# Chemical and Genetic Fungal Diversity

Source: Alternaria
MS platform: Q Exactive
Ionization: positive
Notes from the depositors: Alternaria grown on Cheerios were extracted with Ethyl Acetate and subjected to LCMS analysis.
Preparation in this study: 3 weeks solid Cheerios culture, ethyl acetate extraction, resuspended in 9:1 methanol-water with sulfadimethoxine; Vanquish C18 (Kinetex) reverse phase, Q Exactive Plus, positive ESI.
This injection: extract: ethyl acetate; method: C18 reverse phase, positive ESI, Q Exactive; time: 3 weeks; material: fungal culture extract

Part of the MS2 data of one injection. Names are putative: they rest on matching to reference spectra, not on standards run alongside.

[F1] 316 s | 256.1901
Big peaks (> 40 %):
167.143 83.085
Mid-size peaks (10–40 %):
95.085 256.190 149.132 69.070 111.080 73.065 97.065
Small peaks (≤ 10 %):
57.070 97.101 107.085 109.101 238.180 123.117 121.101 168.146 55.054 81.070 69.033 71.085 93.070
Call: Composition C14H26NO3+; not identified further.
Peak formulas, by exact mass: 55.054 C4H7+; 57.070 C4H9+; 69.070 C5H9+; 73.065 C4H9O+; 83.085 C6H11+; 95.085 C7H11+; 97.065 C6H9O+; 97.101 C7H13+; 107.085 C8H11+; 109.101 C8H13+; 111.080 C7H11O+; 121.101 C9H13+; 123.117 C9H15+; 149.132 C11H17+; 167.143 C11H19O+ (loss of C3H7NO2); 238.180 C14H24NO2+ (loss of H2O); 256.190 C14H26NO3+ precursor

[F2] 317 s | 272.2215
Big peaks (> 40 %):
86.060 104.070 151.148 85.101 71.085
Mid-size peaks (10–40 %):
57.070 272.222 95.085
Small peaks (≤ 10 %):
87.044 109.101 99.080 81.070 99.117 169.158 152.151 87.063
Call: Composition C15H30NO3+; not identified further. Likely class: Carboxylic acids and derivatives.
Peak formulas, by exact mass: 57.070 C4H9+; 71.085 C5H11+; 81.070 C6H9+; 85.101 C6H13+; 86.060 C4H8NO+; 87.044 C4H7O2+; 95.085 C7H11+; 99.080 C6H11O+; 99.117 C7H15+; 104.070 C4H10NO2+; 109.101 C8H13+; 151.148 C11H19+; 272.222 C15H30NO3+ precursor

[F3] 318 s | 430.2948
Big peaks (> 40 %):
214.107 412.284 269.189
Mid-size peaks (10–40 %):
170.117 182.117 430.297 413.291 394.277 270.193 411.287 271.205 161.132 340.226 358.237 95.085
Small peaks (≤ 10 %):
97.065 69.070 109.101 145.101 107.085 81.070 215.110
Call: C26H39NO4, [M+H]+: CCC(C)c1c(O)c(C(=O)C2C3C(C)CC(C)CC3C=CC2C2(C)OC2C)c(O)n1C or an isomer (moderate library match).
Peak formulas, by exact mass: 69.070 C5H9+; 81.070 C6H9+; 95.085 C7H11+; 97.065 C6H9O+; 107.085 C8H11+; 109.101 C8H13+; 145.101 C11H13+; 161.132 C12H17+; 170.117 C9H16NO2+; 182.117 C10H16NO2+; 214.107 C10H16NO4+; 340.226 C22H30NO2+ (loss of C4H10O2); 358.237 C22H32NO3+ (loss of C4H8O); 412.284 C26H38NO3+ (loss of H2O); 430.297 C26H40NO4+ precursor

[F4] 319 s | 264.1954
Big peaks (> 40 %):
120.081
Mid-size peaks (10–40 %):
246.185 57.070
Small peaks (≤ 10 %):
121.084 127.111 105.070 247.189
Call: Composition C16H26NO2+; not identified further.
Peak formulas, by exact mass: 57.070 C4H9+; 120.081 C8H10N+; 127.111 C8H15O+; 246.185 C16H24NO+ (loss of H2O)

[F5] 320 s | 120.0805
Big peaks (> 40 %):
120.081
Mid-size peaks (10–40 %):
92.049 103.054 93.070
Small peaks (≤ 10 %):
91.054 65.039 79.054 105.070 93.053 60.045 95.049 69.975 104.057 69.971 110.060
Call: Composition C8H10N+; not identified further. Possibly an in-source product of F4.
Peak formulas, by exact mass: 65.039 C5H5+ (loss of C3H5N); 79.054 C6H7+ (loss of C2H3N); 91.054 C7H7+ (loss of CH3N); 92.049 C6H6N+ (loss of C2H4); 93.070 C7H9+ (loss of HCN); 103.054 C8H7+ (loss of NH3); 120.081 C8H10N+ precursor

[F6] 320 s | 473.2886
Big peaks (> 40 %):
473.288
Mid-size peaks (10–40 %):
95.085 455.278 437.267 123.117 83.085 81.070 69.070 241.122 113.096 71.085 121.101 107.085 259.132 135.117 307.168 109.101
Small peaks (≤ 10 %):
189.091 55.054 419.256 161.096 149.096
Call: Tentative composition C28H41O6+.
Peak formulas, by exact mass: 55.054 C4H7+; 69.070 C5H9+; 71.085 C5H11+; 81.070 C6H9+; 83.085 C6H11+; 95.085 C7H11+; 107.085 C8H11+; 109.101 C8H13+; 113.096 C7H13O+; 121.101 C9H13+; 123.117 C9H15+; 135.117 C10H15+; 149.096 C10H13O+; 161.096 C11H13O+; 189.091 C12H13O2+; 241.122 C16H17O2+; 259.132 C16H19O3+; 419.256 C28H35O3+ (loss of 3 H2O); 437.267 C28H37O4+ (loss of 2 H2O); 455.278 C28H39O5+ (loss of H2O); 473.288 C28H41O6+ precursor

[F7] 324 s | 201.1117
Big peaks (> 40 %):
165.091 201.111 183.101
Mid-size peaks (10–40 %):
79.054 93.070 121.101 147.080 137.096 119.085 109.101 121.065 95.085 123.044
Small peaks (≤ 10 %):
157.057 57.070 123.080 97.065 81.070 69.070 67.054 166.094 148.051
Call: Composition C10H17O4+; not identified further.
Peak formulas, by exact mass: 57.070 C4H9+; 67.054 C5H7+; 69.070 C5H9+; 79.054 C6H7+; 81.070 C6H9+; 93.070 C7H9+; 95.085 C7H11+; 97.065 C6H9O+; 109.101 C8H13+ (loss of C2H4O4); 119.085 C9H11+ (loss of CH6O4); 121.065 C8H9O+ (loss of C2H8O3); 121.101 C9H13+ (loss of CH4O4); 123.044 C7H7O2+ (loss of C3H10O2); 123.080 C8H11O+ (loss of C2H6O3); 137.096 C9H13O+ (loss of CH2O2 + H2O); 147.080 C10H11O+ (loss of 3 H2O); 165.091 C10H13O2+ (loss of 2 H2O); 183.101 C10H15O3+ (loss of H2O); 201.111 C10H17O4+ precursor

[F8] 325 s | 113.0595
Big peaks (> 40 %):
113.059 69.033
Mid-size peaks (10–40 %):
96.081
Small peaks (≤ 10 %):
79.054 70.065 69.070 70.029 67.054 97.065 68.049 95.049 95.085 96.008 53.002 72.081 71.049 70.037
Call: Composition C6H9O2+; not identified further.
Peak formulas, by exact mass: 69.033 C4H5O+ (loss of C2H4O); 69.070 C5H9+ (loss of CO2); 113.059 C6H9O2+ precursor
Structure candidates for C6H10O3 [M+H-H2O]+, most likely first: (Hydroxyethyl)methacrylate, C=C(C)C(=O)OCCO (39%); none of these (61%)

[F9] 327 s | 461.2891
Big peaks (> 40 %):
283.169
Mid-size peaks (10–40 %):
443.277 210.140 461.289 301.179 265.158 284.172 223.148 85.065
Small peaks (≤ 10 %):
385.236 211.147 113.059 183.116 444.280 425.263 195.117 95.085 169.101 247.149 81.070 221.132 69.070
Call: Composition C27H41O6+; not identified further.
Peak formulas, by exact mass: 85.065 C5H9O+; 95.085 C7H11+; 113.059 C6H9O2+; 183.116 C14H15+; 195.117 C15H15+; 210.140 C16H18+•; 211.147 C16H19+; 223.148 C17H19+; 283.169 C19H23O2+; 301.179 C19H25O3+; 385.236 C24H33O4+ (loss of C3H8O2); 461.289 C27H41O6+ precursor

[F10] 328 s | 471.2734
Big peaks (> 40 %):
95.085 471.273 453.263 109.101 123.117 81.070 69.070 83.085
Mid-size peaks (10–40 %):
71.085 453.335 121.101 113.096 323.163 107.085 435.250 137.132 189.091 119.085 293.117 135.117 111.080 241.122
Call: Tentative composition C28H39O6+.
Peak formulas, by exact mass: 69.070 C5H9+; 71.085 C5H11+; 81.070 C6H9+; 83.085 C6H11+; 95.085 C7H11+; 107.085 C8H11+; 109.101 C8H13+; 111.080 C7H11O+; 113.096 C7H13O+; 119.085 C9H11+; 121.101 C9H13+; 123.117 C9H15+; 135.117 C10H15+; 137.132 C10H17+; 189.091 C12H13O2+; 241.122 C16H17O2+; 323.163 C21H23O3+; 453.263 C28H37O5+ (loss of H2O); 471.273 C28H39O6+ precursor

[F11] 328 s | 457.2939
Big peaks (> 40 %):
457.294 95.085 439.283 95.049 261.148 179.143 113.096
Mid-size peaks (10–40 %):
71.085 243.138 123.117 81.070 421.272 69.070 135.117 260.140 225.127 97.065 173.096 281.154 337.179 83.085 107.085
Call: Composition C28H41O5+; not identified further.
Peak formulas, by exact mass: 69.070 C5H9+; 71.085 C5H11+; 81.070 C6H9+; 83.085 C6H11+; 95.049 C6H7O+; 95.085 C7H11+; 97.065 C6H9O+; 107.085 C8H11+; 113.096 C7H13O+; 123.117 C9H15+; 135.117 C10H15+; 173.096 C12H13O+; 179.143 C12H19O+; 225.127 C16H17O+; 243.138 C16H19O2+; 260.140 C16H20O3+•; 261.148 C16H21O3+; 281.154 C19H21O2+; 421.272 C28H37O3+ (loss of 2 H2O); 439.283 C28H39O4+ (loss of H2O); 457.294 C28H41O5+ precursor

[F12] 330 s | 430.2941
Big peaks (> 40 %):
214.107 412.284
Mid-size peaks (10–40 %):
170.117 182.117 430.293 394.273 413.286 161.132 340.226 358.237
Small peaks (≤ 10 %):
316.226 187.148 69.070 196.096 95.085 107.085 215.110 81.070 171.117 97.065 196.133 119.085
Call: Level 3: C26H39NO4 | [M+H]+ | CCC(C)c1c(O)c(C(=O)C2C3C(C)CC(C)CC3C=CC2C2(C)OC2C)c(O)n1C or isomer.
Peak formulas, by exact mass: 69.070 C5H9+; 81.070 C6H9+; 95.085 C7H11+; 97.065 C6H9O+; 107.085 C8H11+; 119.085 C9H11+; 161.132 C12H17+; 170.117 C9H16NO2+; 171.117 C13H15+; 182.117 C10H16NO2+; 196.096 C10H14NO3+; 196.133 C11H18NO2+; 214.107 C10H16NO4+; 316.226 C20H30NO2+; 340.226 C22H30NO2+ (loss of C4H10O2); 358.237 C22H32NO3+ (loss of C4H8O); 394.273 C26H36NO2+ (loss of 2 H2O); 412.284 C26H38NO3+ (loss of H2O); 430.293 C26H40NO4+ precursor

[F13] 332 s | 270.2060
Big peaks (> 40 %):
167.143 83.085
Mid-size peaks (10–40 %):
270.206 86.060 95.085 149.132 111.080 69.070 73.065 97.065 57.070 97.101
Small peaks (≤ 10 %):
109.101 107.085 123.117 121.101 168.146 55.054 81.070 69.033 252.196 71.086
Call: Composition C15H28NO3+; not identified further.
Peak formulas, by exact mass: 55.054 C4H7+; 57.070 C4H9+; 69.033 C4H5O+; 69.070 C5H9+; 73.065 C4H9O+; 81.070 C6H9+; 83.085 C6H11+; 86.060 C4H8NO+; 95.085 C7H11+; 97.065 C6H9O+; 97.101 C7H13+; 107.085 C8H11+; 109.101 C8H13+; 111.080 C7H11O+; 121.101 C9H13+; 123.117 C9H15+; 149.132 C11H17+; 167.143 C11H19O+; 270.206 C15H28NO3+ precursor

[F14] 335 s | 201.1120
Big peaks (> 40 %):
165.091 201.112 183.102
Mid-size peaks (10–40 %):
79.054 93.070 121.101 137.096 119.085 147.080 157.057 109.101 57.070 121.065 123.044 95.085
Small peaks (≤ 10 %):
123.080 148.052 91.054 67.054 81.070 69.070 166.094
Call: Composition C10H17O4+; not identified further.
Peak formulas, by exact mass: 57.070 C4H9+; 67.054 C5H7+; 69.070 C5H9+; 79.054 C6H7+; 81.070 C6H9+; 91.054 C7H7+; 93.070 C7H9+; 95.085 C7H11+; 109.101 C8H13+ (loss of C2H4O4); 119.085 C9H11+ (loss of CH6O4); 121.065 C8H9O+ (loss of C2H8O3); 121.101 C9H13+ (loss of CH4O4); 123.044 C7H7O2+ (loss of C3H10O2); 123.080 C8H11O+ (loss of C2H6O3); 137.096 C9H13O+ (loss of CH2O2 + H2O); 147.080 C10H11O+ (loss of 3 H2O); 165.091 C10H13O2+ (loss of 2 H2O); 183.102 C10H15O3+ (loss of H2O); 201.112 C10H17O4+ precursor

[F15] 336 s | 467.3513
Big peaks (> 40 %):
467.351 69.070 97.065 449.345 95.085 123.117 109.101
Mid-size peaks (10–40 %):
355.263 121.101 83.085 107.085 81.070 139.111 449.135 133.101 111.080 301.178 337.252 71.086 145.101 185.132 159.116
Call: Composition C31H47O3+; not identified further.
Peak formulas, by exact mass: 69.070 C5H9+; 71.086 C5H11+; 81.070 C6H9+; 83.085 C6H11+; 95.085 C7H11+; 97.065 C6H9O+; 107.085 C8H11+; 109.101 C8H13+; 111.080 C7H11O+; 121.101 C9H13+; 123.117 C9H15+; 133.101 C10H13+; 139.111 C9H15O+; 145.101 C11H13+; 159.116 C12H15+; 185.132 C14H17+; 301.178 C19H25O3+; 337.252 C24H33O+; 355.263 C24H35O2+; 467.351 C31H47O3+ precursor

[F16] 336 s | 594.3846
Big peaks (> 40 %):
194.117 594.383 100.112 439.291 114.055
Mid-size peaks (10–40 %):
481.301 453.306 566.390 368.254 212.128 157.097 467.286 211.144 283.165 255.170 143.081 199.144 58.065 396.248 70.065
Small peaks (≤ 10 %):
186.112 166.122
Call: Likely formula C30H51N5O7 ([M+H]+, ion C30H52N5O7+). Likely class: Peptidomimetics.
Peak formulas, by exact mass: 58.065 C3H8N+; 70.065 C4H8N+; 100.112 C6H14N+; 114.055 C5H8NO2+; 143.081 C6H11N2O2+; 157.097 C7H13N2O2+; 166.122 C10H16NO+; 186.112 C9H16NO3+; 194.117 C11H16NO2+; 199.144 C10H19N2O2+; 211.144 C11H19N2O2+; 212.128 C11H18NO3+; 255.170 C13H23N2O3+; 283.165 C14H23N2O4+; 368.254 C19H34N3O4+; 396.248 C20H34N3O5+; 439.291 C22H39N4O5+; 453.306 C23H41N4O5+; 467.286 C23H39N4O6+; 481.301 C24H41N4O6+; 566.390 C29H52N5O6+ (loss of CO); 594.383 C30H52N5O7+ precursor
Structure candidates for C30H51N5O7 [M+H]+, most likely first: Destruxin B, CCC(C)C1N=C(O)C2CCCN2C(=O)C(CC(C)C)OC(=O)CCN=C(O)C(C)N(C)C(=O)C(C(C)C)N(C)C1=O (10%); Bursaphelocide-B, CCC(C)C1N=C(O)C2CCCN2C(=O)C(C(C)CC)OC(=O)CCN=C(O)C(C)N(C)C(=O)C(C(C)C)N(C)C1=O (5%); none of these (85%)

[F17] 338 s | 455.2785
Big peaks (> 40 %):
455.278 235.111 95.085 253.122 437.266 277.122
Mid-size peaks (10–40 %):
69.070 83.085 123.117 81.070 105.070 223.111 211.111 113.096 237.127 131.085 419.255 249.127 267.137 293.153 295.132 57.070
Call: Composition C28H39O5+; not identified further.
Peak formulas, by exact mass: 57.070 C4H9+; 69.070 C5H9+; 81.070 C6H9+; 83.085 C6H11+; 95.085 C7H11+; 105.070 C8H9+; 113.096 C7H13O+; 123.117 C9H15+; 131.085 C10H11+; 211.111 C15H15O+; 223.111 C16H15O+; 235.111 C17H15O+; 237.127 C17H17O+; 249.127 C18H17O+; 253.122 C17H17O2+; 267.137 C18H19O2+; 293.153 C20H21O2+; 295.132 C19H19O3+; 455.278 C28H39O5+ precursor

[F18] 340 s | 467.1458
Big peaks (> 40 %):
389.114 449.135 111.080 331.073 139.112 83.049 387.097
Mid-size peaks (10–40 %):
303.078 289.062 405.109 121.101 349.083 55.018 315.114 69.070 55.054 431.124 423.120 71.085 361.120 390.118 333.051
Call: Likely formula C23H27ClO8 ([M+H]+, ion C23H28ClO8+).
Peak formulas, by exact mass: 55.018 C3H3O+; 55.054 C4H7+; 69.070 C5H9+; 71.085 C5H11+; 83.049 C5H7O+; 111.080 C7H11O+; 121.101 C9H13+; 139.112 C9H15O+; 289.062 C16H14ClO3+; 303.078 C17H16ClO3+; 315.114 C19H20ClO2+; 331.073 C18H16ClO4+; 333.051 C17H14ClO5+; 349.083 C18H18ClO5+; 361.120 C20H22ClO4+; 389.114 C21H22ClO5+ (loss of C2H6O3); 405.109 C21H22ClO6+ (loss of C2H6O2); 423.120 C21H24ClO7+ (loss of C2H4O); 431.124 C23H24ClO6+ (loss of 2 H2O); 449.135 C23H26ClO7+ (loss of H2O)

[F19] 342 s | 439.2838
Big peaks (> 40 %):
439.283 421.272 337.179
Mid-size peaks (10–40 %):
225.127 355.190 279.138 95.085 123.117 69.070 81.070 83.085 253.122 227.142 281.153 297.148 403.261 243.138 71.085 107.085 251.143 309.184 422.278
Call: Composition C28H39O4+; not identified further.
Peak formulas, by exact mass: 69.070 C5H9+; 71.085 C5H11+; 81.070 C6H9+; 83.085 C6H11+; 95.085 C7H11+; 107.085 C8H11+; 123.117 C9H15+; 225.127 C16H17O+; 227.142 C16H19O+; 243.138 C16H19O2+; 251.143 C18H19O+; 253.122 C17H17O2+; 279.138 C19H19O2+; 281.153 C19H21O2+; 297.148 C19H21O3+; 309.184 C21H25O2+; 337.179 C22H25O3+; 355.190 C22H27O4+ (loss of C6H12); 403.261 C28H35O2+ (loss of 2 H2O); 421.272 C28H37O3+ (loss of H2O); 439.283 C28H39O4+ precursor

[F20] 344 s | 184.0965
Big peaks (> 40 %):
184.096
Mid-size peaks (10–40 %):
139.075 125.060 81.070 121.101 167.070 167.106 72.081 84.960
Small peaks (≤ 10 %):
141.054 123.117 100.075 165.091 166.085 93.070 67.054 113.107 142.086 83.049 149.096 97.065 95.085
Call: Likely formula C9H13NO3 ([M+H]+, ion C9H14NO3+).
Peak formulas, by exact mass: 67.054 C5H7+; 72.081 C4H10N+; 81.070 C6H9+; 83.049 C5H7O+; 93.070 C7H9+ (loss of C2H5NO3); 95.085 C7H11+ (loss of C2H3NO3); 97.065 C6H9O+ (loss of C3H5NO2); 100.075 C5H10NO+ (loss of C4H4O2); 125.060 C7H9O2+ (loss of C2H5NO); 139.075 C8H11O2+ (loss of CH3NO); 141.054 C7H9O3+ (loss of C2H5N); 142.086 C7H12NO2+ (loss of C2H2O); 167.070 C9H11O3+ (loss of NH3); 184.096 C9H14NO3+ precursor
Structure candidates for C9H13NO3 [M+H]+, most likely first: 3-Aipta, CC(=O)C1=C(O)C(C(C)C)NC1=O (19%); none of these (81%)

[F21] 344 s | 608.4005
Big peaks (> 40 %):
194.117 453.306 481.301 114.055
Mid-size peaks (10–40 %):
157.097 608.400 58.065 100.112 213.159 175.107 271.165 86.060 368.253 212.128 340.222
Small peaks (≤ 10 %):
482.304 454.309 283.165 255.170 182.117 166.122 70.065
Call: Composition C31H54N5O7+; not identified further. Likely class: Peptidomimetics.
Peak formulas, by exact mass: 58.065 C3H8N+; 70.065 C4H8N+; 86.060 C4H8NO+; 100.112 C6H14N+; 114.055 C5H8NO2+; 157.097 C7H13N2O2+; 166.122 C10H16NO+; 175.107 C7H15N2O3+; 182.117 C10H16NO2+; 194.117 C11H16NO2+; 212.128 C11H18NO3+; 213.159 C11H21N2O2+; 255.170 C13H23N2O3+; 271.165 C13H23N2O4+; 283.165 C14H23N2O4+; 340.222 C17H30N3O4+; 368.253 C19H34N3O4+; 453.306 C23H41N4O5+; 481.301 C24H41N4O6+; 608.400 C31H54N5O7+ precursor

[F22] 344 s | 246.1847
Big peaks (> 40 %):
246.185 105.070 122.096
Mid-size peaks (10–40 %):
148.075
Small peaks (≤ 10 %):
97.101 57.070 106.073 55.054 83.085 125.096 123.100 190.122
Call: Composition C16H24NO+; not identified further.
Peak formulas, by exact mass: 57.070 C4H9+; 97.101 C7H13+; 105.070 C8H9+; 122.096 C8H12N+; 148.075 C9H10NO+ (loss of C7H14); 246.185 C16H24NO+ precursor

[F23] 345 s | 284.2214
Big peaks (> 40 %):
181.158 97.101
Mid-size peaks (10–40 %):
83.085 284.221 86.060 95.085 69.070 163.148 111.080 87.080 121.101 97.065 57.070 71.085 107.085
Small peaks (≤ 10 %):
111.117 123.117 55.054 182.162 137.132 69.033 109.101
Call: Composition C16H30NO3+; not identified further.
Peak formulas, by exact mass: 55.054 C4H7+; 57.070 C4H9+; 69.033 C4H5O+; 69.070 C5H9+; 71.085 C5H11+; 83.085 C6H11+; 86.060 C4H8NO+; 87.080 C5H11O+; 95.085 C7H11+; 97.065 C6H9O+; 97.101 C7H13+; 107.085 C8H11+; 109.101 C8H13+; 111.080 C7H11O+; 111.117 C8H15+; 121.101 C9H13+; 123.117 C9H15+; 137.132 C10H17+; 163.148 C12H19+; 181.158 C12H21O+; 284.221 C16H30NO3+ precursor

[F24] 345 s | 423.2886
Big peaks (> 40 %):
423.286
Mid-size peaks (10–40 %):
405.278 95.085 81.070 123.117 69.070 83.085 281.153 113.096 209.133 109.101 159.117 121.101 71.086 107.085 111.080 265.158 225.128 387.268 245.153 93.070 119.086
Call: Composition C28H39O3+; not identified further.
Peak formulas, by exact mass: 69.070 C5H9+; 71.086 C5H11+; 81.070 C6H9+; 83.085 C6H11+; 93.070 C7H9+; 95.085 C7H11+; 107.085 C8H11+; 109.101 C8H13+; 111.080 C7H11O+; 113.096 C7H13O+; 119.086 C9H11+; 121.101 C9H13+; 123.117 C9H15+; 159.117 C12H15+; 209.133 C16H17+; 225.128 C16H17O+; 245.153 C16H21O2+; 265.158 C19H21O+; 281.153 C19H21O2+; 387.268 C28H35O+ (loss of 2 H2O); 405.278 C28H37O2+ (loss of H2O); 423.286 C28H39O3+ precursor

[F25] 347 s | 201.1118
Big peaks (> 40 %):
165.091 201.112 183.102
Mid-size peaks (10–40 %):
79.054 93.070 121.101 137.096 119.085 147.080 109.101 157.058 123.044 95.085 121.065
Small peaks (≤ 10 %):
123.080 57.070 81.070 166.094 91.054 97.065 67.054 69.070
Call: Composition C10H17O4+; not identified further.
Peak formulas, by exact mass: 57.070 C4H9+; 67.054 C5H7+; 69.070 C5H9+; 79.054 C6H7+; 81.070 C6H9+; 91.054 C7H7+; 93.070 C7H9+; 95.085 C7H11+; 97.065 C6H9O+; 109.101 C8H13+ (loss of C2H4O4); 119.085 C9H11+ (loss of CH6O4); 121.065 C8H9O+ (loss of C2H8O3); 121.101 C9H13+ (loss of CH4O4); 123.044 C7H7O2+ (loss of C3H10O2); 123.080 C8H11O+ (loss of C2H6O3); 137.096 C9H13O+ (loss of CH2O2 + H2O); 147.080 C10H11O+ (loss of 3 H2O); 165.091 C10H13O2+ (loss of 2 H2O); 183.102 C10H15O3+ (loss of H2O); 201.112 C10H17O4+ precursor
